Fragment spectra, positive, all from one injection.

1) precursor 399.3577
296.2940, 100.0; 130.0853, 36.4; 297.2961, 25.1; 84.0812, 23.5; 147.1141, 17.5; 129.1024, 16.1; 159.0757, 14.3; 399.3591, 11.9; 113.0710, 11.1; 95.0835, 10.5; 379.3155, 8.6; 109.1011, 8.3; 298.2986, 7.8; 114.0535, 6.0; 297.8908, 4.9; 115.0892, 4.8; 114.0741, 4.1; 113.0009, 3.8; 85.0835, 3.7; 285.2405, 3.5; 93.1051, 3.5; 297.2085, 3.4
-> C23H47N2O3+; most likely C23H46N2O3 as [M+H]+. No structure assigned. Class: Carboxylic acids and derivatives. RT 386 s.
Peak assignments: m/z 84.0812 C5H10N+ | m/z 109.1011 C8H13+ | m/z 113.0710 C5H9N2O+ | m/z 129.1024 C6H13N2O+ | m/z 130.0853 C6H12NO2+ | m/z 159.0757 C6H11N2O3+ | m/z 296.2940 C19H38NO+ | m/z 399.3591 C23H47N2O3+ (precursor)
Structure candidates for C23H46N2O3 [M+H]+, most likely first: pendecamaine, CCCCCCCCCCCCCCCC(=O)NCCC[N+](C)(C)CC(=O)[O-] (0.20) | Lys-C17:0, CCCCCCCCCCCCCCCCC(=O)NC(CCCCN)C(=O)O (in silico) (0.05) | other (0.75)

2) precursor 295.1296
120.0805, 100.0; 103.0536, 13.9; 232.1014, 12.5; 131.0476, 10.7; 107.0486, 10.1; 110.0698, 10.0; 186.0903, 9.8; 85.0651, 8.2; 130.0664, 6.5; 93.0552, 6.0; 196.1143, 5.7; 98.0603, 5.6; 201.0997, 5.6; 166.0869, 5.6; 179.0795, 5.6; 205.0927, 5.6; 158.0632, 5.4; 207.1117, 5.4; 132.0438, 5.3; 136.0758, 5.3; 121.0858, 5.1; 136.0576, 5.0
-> C14H19N2O5+; most likely C14H18N2O5 as [M+H]+. No structure assigned. Class: Carboxylic acids and derivatives. RT 80 s.
Peak assignments: m/z 85.0651 C5H9O+ | m/z 93.0552 C3H9O3+ | m/z 98.0603 C5H8NO+ | m/z 103.0536 C8H7+ | m/z 107.0486 C7H7O+ | m/z 120.0805 C8H10N+ | m/z 132.0438 C8H6NO+ | m/z 136.0758 C8H10NO+ | m/z 166.0869 C9H12NO2+ | m/z 186.0903 C12H12NO+ | m/z 207.1117 C11H15N2O2+ loss of C3H4O3
Structure candidates for C14H18N2O5 [M+H]+, most likely first: Glutamylphenylalanine, NC(CCC(=O)NC(Cc1ccccc1)C(=O)O)C(=O)O (0.35) | other (0.65)

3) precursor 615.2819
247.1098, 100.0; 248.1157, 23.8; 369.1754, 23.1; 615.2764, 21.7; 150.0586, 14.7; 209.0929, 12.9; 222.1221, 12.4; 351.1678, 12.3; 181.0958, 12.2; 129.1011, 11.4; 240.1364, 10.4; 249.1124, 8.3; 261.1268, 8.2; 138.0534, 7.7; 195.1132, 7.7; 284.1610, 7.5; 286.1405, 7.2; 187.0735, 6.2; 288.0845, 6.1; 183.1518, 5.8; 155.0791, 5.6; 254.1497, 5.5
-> C26H43N6O9S+; most likely C26H42N6O9S as [M+H]+. No structure assigned. Class: Polypeptides. RT 85 s.
Peak assignments: m/z 150.0586 C5H12NO2S+ | m/z 181.0958 C7H11N5O+• | m/z 195.1132 C10H15N2O2+ | m/z 209.0929 C10H13N2O3+ | m/z 240.1364 C8H22N3O3S+ | m/z 247.1098 C10H19N2O3S+ | m/z 254.1497 C12H20N3O3+ | m/z 284.1610 C13H22N3O4+ | m/z 369.1754 C16H25N4O6+ | m/z 615.2764 C26H43N6O9S+ (precursor)
Structure candidates for C26H42N6O9S [M+H]+, most likely first: CSCCC(NC(=O)C1CCCN1C(=O)C(CCC(=O)O)NC(=O)C(CCCCN)NC(=O)C1CCC(=O)N1)C(=O)O (in silico) (0.20) | other (0.80)

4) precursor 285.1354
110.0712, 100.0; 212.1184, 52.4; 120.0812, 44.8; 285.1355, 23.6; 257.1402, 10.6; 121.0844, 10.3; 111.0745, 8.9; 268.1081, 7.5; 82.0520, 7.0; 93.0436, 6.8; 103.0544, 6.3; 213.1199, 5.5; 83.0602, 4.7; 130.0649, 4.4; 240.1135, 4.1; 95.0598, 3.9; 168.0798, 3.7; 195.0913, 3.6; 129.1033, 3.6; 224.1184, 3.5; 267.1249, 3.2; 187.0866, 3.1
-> Ion formula C15H17N4O2+; adduct and structure open. Class: Carboxylic acids and derivatives. RT 52 s.
Peak assignments: m/z 83.0602 C4H7N2+ | m/z 103.0544 C8H7+ | m/z 110.0712 C5H8N3+ | m/z 120.0812 C8H10N+ | m/z 130.0649 C9H8N+ | m/z 212.1184 C13H14N3+ loss of C2H3NO2 | m/z 240.1135 C14H14N3O+ loss of CH3NO | m/z 257.1402 C14H17N4O+ loss of CO | m/z 268.1081 C15H14N3O2+ loss of NH3 | m/z 285.1355 C15H17N4O2+ (precursor)
Structure candidates, most likely first: CYCLO(-HIS-PHE), O=C1NC(Cc2cnc[nH]2)C(=O)NC1Cc1ccccc1 as [M+H]+ (0.49) | Phe-his, NC(Cc1ccccc1)C(=O)NC(Cc1cnc[nH]1)C(=O)O as [M+H-H2O]+ (0.14) | other (0.37)

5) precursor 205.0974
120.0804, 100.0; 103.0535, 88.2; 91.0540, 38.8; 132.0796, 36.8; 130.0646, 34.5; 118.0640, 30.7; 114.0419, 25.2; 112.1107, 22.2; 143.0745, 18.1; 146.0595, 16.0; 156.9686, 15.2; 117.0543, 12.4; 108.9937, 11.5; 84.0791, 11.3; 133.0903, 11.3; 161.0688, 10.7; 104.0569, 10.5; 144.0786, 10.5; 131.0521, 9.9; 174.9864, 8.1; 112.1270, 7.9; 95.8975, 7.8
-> Ion formula C11H13N2O2+; adduct and structure open. RT 83 s.
Peak assignments: m/z 91.0540 C7H7+ | m/z 103.0535 C8H7+ | m/z 118.0640 C8H8N+ loss of C3H5NO2 | m/z 120.0804 C8H10N+ loss of C3H3NO2 | m/z 130.0646 C9H8N+ loss of C2H5NO2 | m/z 132.0796 C9H10N+ loss of C2H3NO2 | m/z 146.0595 C9H8NO+ loss of C2H5NO

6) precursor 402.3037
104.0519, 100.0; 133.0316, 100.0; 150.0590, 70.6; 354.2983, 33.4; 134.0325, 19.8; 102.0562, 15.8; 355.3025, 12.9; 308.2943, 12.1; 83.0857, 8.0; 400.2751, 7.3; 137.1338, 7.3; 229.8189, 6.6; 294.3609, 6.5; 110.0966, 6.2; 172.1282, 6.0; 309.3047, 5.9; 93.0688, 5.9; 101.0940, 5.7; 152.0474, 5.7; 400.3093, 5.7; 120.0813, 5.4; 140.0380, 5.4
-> C22H44NO3S+; most likely C22H43NO3S as [M+H]+. No structure assigned. Class: Carboxylic acids and derivatives. RT 496 s.
Peak assignments: m/z 83.0857 C6H11+ | m/z 93.0688 C7H9+ | m/z 104.0519 C4H10NS+ | m/z 110.0966 C7H12N+ | m/z 120.0813 C8H10N+ | m/z 133.0316 C5H9O2S+ | m/z 140.0380 C3H10NO3S+ | m/z 150.0590 C5H12NO2S+ | m/z 308.2943 C20H38NO+ loss of C2H6O2S | m/z 354.2983 C21H40NO3+ loss of CH4S

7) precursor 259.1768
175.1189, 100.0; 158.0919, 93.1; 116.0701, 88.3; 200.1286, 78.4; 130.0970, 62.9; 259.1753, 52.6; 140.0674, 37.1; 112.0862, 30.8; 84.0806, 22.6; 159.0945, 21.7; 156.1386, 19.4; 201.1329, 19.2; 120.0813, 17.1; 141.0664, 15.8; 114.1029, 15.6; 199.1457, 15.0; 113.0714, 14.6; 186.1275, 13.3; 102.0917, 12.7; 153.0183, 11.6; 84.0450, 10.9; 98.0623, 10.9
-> C11H23N4O3+; most likely C11H22N4O3 as [M+H]+. No structure assigned. Class: Carboxylic acids and derivatives. RT 43 s.
Peak assignments: m/z 84.0450 C4H6NO+ | m/z 84.0806 C5H10N+ | m/z 102.0917 C5H12NO+ | m/z 112.0862 C5H10N3+ | m/z 113.0714 C5H9N2O+ | m/z 114.1029 C5H12N3+ | m/z 116.0701 C5H10NO2+ | m/z 120.0813 C8H10N+ | m/z 130.0970 C5H12N3O+ | m/z 141.0664 C6H9N2O2+ | m/z 156.1386 C9H18NO+ | m/z 158.0919 C6H12N3O2+ | m/z 175.1189 C6H15N4O2+ loss of C5H8O | m/z 200.1286 C10H18NO3+ loss of CH5N3 | m/z 259.1753 C11H23N4O3+ (precursor)
Structure candidates for C11H22N4O3 [M+H]+, most likely first: Arg-C5:0, CCCCC(=O)NC(CCCNC(=N)N)C(=O)O (in silico) (0.12) | CC(C)CC(=O)NC(CCCNC(=N)N)C(=O)O (in silico) (0.06) | other (0.82)

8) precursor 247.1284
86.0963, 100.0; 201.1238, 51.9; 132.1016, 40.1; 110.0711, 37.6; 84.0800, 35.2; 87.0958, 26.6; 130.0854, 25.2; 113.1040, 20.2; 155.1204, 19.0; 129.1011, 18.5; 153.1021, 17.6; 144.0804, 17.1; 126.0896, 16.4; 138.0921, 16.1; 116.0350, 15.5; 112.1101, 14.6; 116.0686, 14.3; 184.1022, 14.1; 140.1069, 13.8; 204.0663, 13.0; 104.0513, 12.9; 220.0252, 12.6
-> Ion formula C10H19N2O5+; adduct and structure open. Class: Carboxylic acids and derivatives. RT 46 s.
Peak assignments: m/z 84.0800 C5H10N+ | m/z 86.0963 C5H12N+ | m/z 116.0350 C4H6NO3+ | m/z 129.1011 C6H13N2O+ | m/z 130.0854 C6H12NO2+ | m/z 132.1016 C6H14NO2+ | m/z 138.0921 C8H12NO+ | m/z 140.1069 C8H14NO+ | m/z 153.1021 C8H13N2O+ loss of C2H6O4 | m/z 201.1238 C9H17N2O3+ loss of CH2O2
Structure candidates for C10H18N2O5 [M+H]+, most likely first: beta-Asp-Ile, CCC(C)C(NC(=O)CC(N)C(=O)O)C(=O)O (0.04) | beta-Aspartylleucine, CC(C)CC(NC(=O)CC(N)C(=O)O)C(=O)O (0.04) | aspartylleucine, CC(C)CC(NC(=O)C(N)CC(=O)O)C(=O)O (0.03) | other (0.89)

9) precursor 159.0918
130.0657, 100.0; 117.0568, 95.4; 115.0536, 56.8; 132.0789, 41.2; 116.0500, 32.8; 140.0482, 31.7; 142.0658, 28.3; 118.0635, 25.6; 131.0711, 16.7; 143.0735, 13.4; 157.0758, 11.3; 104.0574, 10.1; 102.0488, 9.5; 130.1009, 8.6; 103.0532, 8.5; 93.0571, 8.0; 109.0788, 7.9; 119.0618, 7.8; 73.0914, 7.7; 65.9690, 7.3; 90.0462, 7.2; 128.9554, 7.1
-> C10H11N2+; most likely C10H10N2 as [M+H]+. No structure assigned. Class: Indoles and derivatives. RT 53 s.
Peak assignments: m/z 103.0532 C8H7+ loss of C2H4N2 | m/z 115.0536 C9H7+ loss of CH4N2 | m/z 116.0500 C8H6N+ loss of C2H5N | m/z 117.0568 C8H7N+• | m/z 130.0657 C9H8N+ loss of CH3N | m/z 142.0658 C10H8N+ loss of NH3 | m/z 143.0735 C10H9N+•
Structure candidates for C10H10N2 [M+H]+, most likely first: 1,2,3,4-tetrahydropyrrolo[2,3-b]indole, c1ccc2c3c([nH]c2c1)NCC3 (0.39) | 3-(aziridin-2-yl)-1H-indole, c1ccc2c(C3CN3)c[nH]c2c1 (0.10) | 2-(1H-indol-3-yl)ethanimine, N=CCc1c[nH]c2ccccc12 (0.06) | other (0.45)

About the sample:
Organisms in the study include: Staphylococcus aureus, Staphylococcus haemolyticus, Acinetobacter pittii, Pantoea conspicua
MS platform: maXis
Study design: Bacterial isolates from the International Space Station were extracted with 50% methanol and profiled by C18 LC-MS/MS in positive mode. The study pairs metabolomic data with metagenomes of each isolate. Runs include isolate samples, solvent and resuspension buffer blanks.
Sample metadata: method: C18 reversed phase, positive mode, maXis Impact; extract: 50% methanol; material: bacterial isolate extract
Title: Metabolome vs Metagenome Project
MassIVE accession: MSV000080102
